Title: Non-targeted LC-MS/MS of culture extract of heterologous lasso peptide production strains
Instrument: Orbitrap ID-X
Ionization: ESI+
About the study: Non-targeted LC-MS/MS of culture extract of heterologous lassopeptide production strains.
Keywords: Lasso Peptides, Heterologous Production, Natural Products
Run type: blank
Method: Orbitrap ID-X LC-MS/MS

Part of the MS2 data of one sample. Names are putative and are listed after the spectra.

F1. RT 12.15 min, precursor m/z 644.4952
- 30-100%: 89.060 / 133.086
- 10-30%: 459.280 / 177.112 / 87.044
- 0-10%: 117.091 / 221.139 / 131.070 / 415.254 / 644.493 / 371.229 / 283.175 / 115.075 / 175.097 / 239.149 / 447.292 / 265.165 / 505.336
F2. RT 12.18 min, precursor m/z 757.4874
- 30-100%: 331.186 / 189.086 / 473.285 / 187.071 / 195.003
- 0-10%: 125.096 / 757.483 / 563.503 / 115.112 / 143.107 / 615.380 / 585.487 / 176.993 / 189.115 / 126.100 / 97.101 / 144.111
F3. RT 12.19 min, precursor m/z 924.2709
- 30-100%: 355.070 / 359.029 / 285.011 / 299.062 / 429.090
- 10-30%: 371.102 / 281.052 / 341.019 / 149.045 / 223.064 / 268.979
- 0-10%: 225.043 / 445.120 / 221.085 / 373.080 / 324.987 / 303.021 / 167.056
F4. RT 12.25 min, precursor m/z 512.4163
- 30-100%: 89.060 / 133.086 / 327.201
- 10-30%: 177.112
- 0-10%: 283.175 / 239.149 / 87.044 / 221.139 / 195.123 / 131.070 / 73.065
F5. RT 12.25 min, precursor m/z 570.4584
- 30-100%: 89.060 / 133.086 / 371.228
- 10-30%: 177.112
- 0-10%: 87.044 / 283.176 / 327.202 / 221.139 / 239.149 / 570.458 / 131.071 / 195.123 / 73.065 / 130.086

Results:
F1 (644.4952): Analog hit: Polidocanol | CCCCCCCCCCCCOCCOCCOCCOCCOCCOCCOCCOCCOCCO | [M+NH4]+ | delta +44.0262 | +C2H4O. So [M+NH4]+ of C32H66O11. The scaffold is a hypothesis.
Peaks: m/z 87.044 C4H7O2+; m/z 89.060 C4H9O2+; m/z 117.091 C6H13O2+; m/z 131.070 C6H11O3+; m/z 175.097 C8H15O4+; m/z 221.139 C10H21O5+; m/z 239.149 C10H23O6+; m/z 265.165 C12H25O6+; m/z 283.175 C12H27O7+; m/z 415.254 C18H39O10+; m/z 459.280 C20H43O11+; m/z 644.493 C32H70NO11+ precursor
F2 (757.4874): Unknown.
F3 (924.2709): Not annotated.
F4 (512.4163): Likely formula C26H54O8 ([M+NH4]+, ion C26H58NO8+). Class: Organooxygen compounds.
Structure candidates for C26H54O8 [M+NH4]+, most likely first: Dodecylheptaglycol, CCCCCCCCCCCCOCCOCCOCCOCCOCCOCCOCCO 0.30; CCCCCCCCCCC(C)OCCOCCOCCOCCOCCOCCOCCO (in silico) 0.05; something else 0.65
Peaks: m/z 89.060 C4H9O2+; m/z 239.149 C10H23O6+; m/z 283.175 C12H27O7+; m/z 327.201 C14H31O8+
F5 (570.4584): Likely formula C29H60O9 ([M+NH4]+, ion C29H64NO9+). Class: Organooxygen compounds. Confidence 0.96.
Structure candidates for C29H60O9 [M+NH4]+, most likely first: CCCCCCCCCCCC(C)OCCOCCOCCOCCOCCOCCOCCOCCO 0.26; CCCCCCCCCCCCCOCCOCCOCCOCCOCCOCCOCCOCCO 0.14; CCCCCCCCCCC(CC)OCCOCCOCCOCCOCCOCCOCCOCCO (in silico) 0.04; CCCCCCC(CCCCCC)OCCOCCOCCOCCOCCOCCOCCOCCO (in silico) 0.03; something else 0.53
Peaks: m/z 87.044 C4H7O2+; m/z 89.060 C4H9O2+; m/z 283.176 C12H27O7+; m/z 371.228 C16H35O9+; m/z 570.458 C29H64NO9+ precursor
